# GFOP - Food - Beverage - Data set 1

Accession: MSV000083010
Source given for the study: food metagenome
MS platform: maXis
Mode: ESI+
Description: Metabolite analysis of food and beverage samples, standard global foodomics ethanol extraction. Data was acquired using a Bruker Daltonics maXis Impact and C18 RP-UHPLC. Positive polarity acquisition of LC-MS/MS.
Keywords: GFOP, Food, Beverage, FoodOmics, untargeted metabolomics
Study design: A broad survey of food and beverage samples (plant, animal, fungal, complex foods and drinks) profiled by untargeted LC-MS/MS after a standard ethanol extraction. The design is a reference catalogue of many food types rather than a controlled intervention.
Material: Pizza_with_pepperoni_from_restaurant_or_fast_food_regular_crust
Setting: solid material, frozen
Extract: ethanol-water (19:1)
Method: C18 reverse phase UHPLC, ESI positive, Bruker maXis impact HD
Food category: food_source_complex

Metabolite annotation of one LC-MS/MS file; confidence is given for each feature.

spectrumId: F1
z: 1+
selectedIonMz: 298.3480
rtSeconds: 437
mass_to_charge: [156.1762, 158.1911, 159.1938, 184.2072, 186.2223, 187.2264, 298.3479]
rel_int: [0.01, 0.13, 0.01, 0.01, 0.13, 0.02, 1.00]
ion: ["C10H22N+", "C10H24N+", null, "C12H26N+", "C12H28N+", null, "precursor"]
Assignment: Composition C20H44N+; not identified further. Class: Organonitrogen compounds.

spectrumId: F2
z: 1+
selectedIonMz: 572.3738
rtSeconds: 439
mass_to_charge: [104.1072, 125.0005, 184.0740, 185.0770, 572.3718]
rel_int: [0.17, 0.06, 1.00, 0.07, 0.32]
ion: ["C5H14NO+", "C2H6O4P+", "C5H15NO4P+", null, "precursor"]
Assignment: [M+H]+ of LPC 22:4, C30H54NO7P (rule-based lipid annotation). The chain is known only by its carbons and double bonds.

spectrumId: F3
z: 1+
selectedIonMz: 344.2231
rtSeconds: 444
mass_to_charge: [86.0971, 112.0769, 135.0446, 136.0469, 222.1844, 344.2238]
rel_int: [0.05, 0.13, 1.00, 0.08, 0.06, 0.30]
ion: ["C5H12N+ from *N1CCCCC1", "C6H10NO+ from *C(=O)N1CCCCC1", "C8H7O2+", null, "C14H24NO+ from *C=CCCCCCCC(=O)N1CCCCC1", "precursor"]
Assignment: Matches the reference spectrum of Piperolein B. Formula C21H29NO3, ion [M+H]+, structure O=C(CCCCCCC=Cc1ccc2c(c1)OCO2)N1CCCCC1. Class: Benzodioxoles.

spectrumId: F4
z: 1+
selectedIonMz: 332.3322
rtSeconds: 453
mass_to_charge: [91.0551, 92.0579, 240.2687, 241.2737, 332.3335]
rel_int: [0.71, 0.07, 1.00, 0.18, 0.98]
ion: ["C7H7+", null, "C16H34N+ (C7H8 lost)", null, "precursor"]
Assignment: [M]+ of C23H42N: Benzyl-dimethyl-tetradecylammonium, CCCCCCCCCCCCCC[N+](C)(C)Cc1ccccc1, or an isomer much like it. Class: Benzene and substituted derivatives.
Structure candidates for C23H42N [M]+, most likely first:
  Benzyl-dimethyl-tetradecylammonium, CCCCCCCCCCCCCC[N+](C)(C)Cc1ccccc1, p=0.95
  other, p=0.05

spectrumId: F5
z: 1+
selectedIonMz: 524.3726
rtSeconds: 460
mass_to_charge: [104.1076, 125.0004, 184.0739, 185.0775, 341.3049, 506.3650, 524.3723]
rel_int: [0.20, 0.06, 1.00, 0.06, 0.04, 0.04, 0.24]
ion: ["C5H14NO+", "C2H6O4P+", "C5H15NO4P+", null, "C21H41O3+", "C26H53NO6P+ (H2O lost)", "precursor"]
Assignment: Level 3: LPC 18:0 | C26H54NO7P | [M+H]+.

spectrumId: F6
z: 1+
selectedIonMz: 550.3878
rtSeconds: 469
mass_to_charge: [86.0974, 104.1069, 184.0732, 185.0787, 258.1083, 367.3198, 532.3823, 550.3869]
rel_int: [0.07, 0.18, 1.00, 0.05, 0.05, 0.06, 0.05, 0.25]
ion: ["C5H12N+", "C5H14NO+", "C5H15NO4P+", null, null, "C23H43O3+", "C28H55NO6P+ (H2O lost)", "precursor"]
Assignment: lysophosphatidylcholine; LPC 20:1; C28H56NO7P; [M+H]+.

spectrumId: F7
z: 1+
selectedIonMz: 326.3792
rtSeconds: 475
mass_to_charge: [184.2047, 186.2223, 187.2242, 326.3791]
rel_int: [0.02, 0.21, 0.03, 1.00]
ion: [null, "C12H28N+", null, "precursor"]
Assignment: [M]+ of C22H48N: Didecyl-dimethylammonium, CCCCCCCCCC[N+](C)(C)CCCCCCCCCC, or an isomer much like it. Class: Organonitrogen compounds.
Structure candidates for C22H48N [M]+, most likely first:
  Didecyl-dimethylammonium, CCCCCCCCCC[N+](C)(C)CCCCCCCCCC, p=0.96
  other, p=0.04

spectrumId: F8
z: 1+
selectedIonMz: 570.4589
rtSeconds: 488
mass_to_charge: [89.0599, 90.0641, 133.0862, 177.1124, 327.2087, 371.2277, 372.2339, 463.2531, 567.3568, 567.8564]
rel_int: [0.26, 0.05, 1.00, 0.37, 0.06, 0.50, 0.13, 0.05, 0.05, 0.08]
ion: ["C4H9O2+", null, "C6H13O3+", "C8H17O4+", null, "C16H35O9+", null, null, null, null]
Assignment: C29H64NO9+; most likely C29H60O9 as [M+NH4]+. No structure assigned. Class: Organooxygen compounds.
Structure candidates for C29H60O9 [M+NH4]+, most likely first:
  CCCCCCCCCCCC(C)OCCOCCOCCOCCOCCOCCOCCOCCO, p=0.26
  CCCCCCCCCCCCCOCCOCCOCCOCCOCCOCCOCCOCCO, p=0.14
  CCCCCCCCCCC(CC)OCCOCCOCCOCCOCCOCCOCCOCCO (in silico), p=0.04
  CCCCCCC(CCCCCC)OCCOCCOCCOCCOCCOCCOCCOCCO (in silico), p=0.03
  other, p=0.53

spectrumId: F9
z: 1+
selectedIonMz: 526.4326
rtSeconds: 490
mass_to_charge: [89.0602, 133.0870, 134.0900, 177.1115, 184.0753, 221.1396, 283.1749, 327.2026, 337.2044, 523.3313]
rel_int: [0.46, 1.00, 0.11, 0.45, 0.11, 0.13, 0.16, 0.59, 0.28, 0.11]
ion: [null, null, null, null, null, null, "C12H27O7+", "C14H31O8+", null, null]
Assignment: C27H60NO8+; most likely C27H56O8 as [M+NH4]+. No structure assigned. Class: Organooxygen compounds.
Structure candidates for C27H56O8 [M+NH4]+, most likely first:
  CCCCCCCCCCCCCOCCOCCOCCOCCOCCOCCOCCO, p=0.19
  CCCCCCCCCCCC(C)OCCOCCOCCOCCOCCOCCOCCO (in silico), p=0.10
  other, p=0.71

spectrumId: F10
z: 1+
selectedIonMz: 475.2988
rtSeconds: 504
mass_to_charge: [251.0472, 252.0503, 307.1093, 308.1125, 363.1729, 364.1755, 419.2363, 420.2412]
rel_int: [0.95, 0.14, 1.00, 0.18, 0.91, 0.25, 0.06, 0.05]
ion: ["C12H12O4P+", null, "C16H20O4P+", null, "C20H28O4P+", null, "C24H36O4P+ (C4H8 lost)", null]
Assignment: C28H44O4P+; most likely C28H43O4P as [M+H]+. No structure assigned. Class: Organic phosphoric acids and derivatives.
Structure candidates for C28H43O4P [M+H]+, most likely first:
  bis(2,4-ditert-butylphenyl) hydrogen phosphate, CC(C)(C)c1ccc(OP(=O)(O)Oc2ccc(C(C)(C)C)cc2C(C)(C)C)c(C(C)(C)C)c1, p=0.30
  bis(2,6-ditert-butylphenyl) hydrogen phosphate, CC(C)(C)c1cccc(C(C)(C)C)c1OP(=O)(O)Oc1c(C(C)(C)C)cccc1C(C)(C)C, p=0.07
  CC(C)(C)CC(C)(C)c1ccc(OP(=O)(O)Oc2ccc(C(C)(C)CC(C)(C)C)cc2)cc1, p=0.04
  bis(3,5-ditert-butylphenyl) hydrogen phosphate, CC(C)(C)c1cc(OP(=O)(O)Oc2cc(C(C)(C)C)cc(C(C)(C)C)c2)cc(C(C)(C)C)c1, p=0.03
  other, p=0.56

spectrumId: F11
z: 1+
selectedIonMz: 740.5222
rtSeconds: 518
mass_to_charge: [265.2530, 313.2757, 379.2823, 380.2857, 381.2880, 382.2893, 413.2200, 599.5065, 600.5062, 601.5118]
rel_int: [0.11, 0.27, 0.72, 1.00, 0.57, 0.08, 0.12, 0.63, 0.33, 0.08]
ion: ["C18H33O+", "C19H37O3+", "C23H39O4+", null, null, null, null, "C39H67O4+", null, null]
Assignment: PE 36:4, C41H74NO8P, [M+H]+; phosphatidylethanolamine by its class-specific fragments. Sum composition; the individual chains are not resolved.

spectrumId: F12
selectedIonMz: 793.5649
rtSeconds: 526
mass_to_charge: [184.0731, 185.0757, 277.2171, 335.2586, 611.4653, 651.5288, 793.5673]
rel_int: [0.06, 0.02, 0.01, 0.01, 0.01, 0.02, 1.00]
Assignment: No confident match or formula.

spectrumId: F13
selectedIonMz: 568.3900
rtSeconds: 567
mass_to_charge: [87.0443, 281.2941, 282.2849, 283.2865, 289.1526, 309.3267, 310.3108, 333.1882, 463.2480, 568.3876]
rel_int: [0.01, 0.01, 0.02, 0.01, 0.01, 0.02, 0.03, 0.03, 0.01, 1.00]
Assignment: No confident match or formula.

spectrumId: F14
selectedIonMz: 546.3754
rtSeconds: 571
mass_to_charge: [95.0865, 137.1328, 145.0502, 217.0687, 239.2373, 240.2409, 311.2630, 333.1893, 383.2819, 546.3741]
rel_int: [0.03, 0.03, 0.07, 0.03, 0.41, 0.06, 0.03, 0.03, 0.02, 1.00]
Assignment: Unknown.

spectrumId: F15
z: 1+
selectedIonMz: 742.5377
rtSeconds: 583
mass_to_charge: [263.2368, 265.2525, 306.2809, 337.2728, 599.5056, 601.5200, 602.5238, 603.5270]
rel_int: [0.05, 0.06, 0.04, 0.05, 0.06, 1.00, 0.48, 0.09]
ion: ["C18H31O+", "C18H33O+", "C20H36NO+", "C21H37O3+", "C39H67O4+", "C39H69O4+", null, null]
Assignment: [M+H]+ of PE 36:3, C41H76NO8P (rule-based lipid annotation).

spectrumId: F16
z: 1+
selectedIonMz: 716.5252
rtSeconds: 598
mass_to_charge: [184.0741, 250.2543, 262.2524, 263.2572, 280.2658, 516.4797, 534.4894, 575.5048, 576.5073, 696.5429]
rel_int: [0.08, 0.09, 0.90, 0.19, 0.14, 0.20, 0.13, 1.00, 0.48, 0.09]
ion: ["C5H15NO4P+", "C17H32N+", "C18H32N+", null, "C18H34NO+", "C34H62NO2+", "C34H64NO3+", "C37H67O4+", null, null]
Assignment: Composition C39H75NO8P+; not identified further. Class: Glycerophospholipids.

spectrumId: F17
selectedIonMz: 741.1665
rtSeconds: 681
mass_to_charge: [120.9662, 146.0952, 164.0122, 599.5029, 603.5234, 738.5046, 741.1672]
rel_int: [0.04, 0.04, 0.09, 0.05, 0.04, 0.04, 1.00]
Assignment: Not annotated.

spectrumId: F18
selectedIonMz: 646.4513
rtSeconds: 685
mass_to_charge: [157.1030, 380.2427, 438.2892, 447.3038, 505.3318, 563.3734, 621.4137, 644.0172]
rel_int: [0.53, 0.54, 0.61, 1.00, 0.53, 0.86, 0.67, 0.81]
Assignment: Not annotated.

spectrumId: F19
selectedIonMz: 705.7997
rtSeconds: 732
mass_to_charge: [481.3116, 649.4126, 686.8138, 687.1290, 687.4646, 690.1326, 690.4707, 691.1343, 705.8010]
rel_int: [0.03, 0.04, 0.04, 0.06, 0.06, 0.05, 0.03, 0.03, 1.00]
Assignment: Unassigned.

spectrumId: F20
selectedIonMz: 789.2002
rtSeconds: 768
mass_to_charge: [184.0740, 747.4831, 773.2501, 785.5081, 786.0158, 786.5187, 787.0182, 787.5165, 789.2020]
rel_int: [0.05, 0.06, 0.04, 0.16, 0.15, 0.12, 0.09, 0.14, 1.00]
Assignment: No annotation.

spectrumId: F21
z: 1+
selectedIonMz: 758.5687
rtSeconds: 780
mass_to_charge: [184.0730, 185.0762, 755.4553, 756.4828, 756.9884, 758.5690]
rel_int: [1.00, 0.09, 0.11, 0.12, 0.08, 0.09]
ion: ["C5H15NO4P+", null, null, null, null, "precursor"]
Assignment: Level 3: PC 34:2 | C42H80NO8P | [M+H]+. Only the total of carbons and double bonds is known.
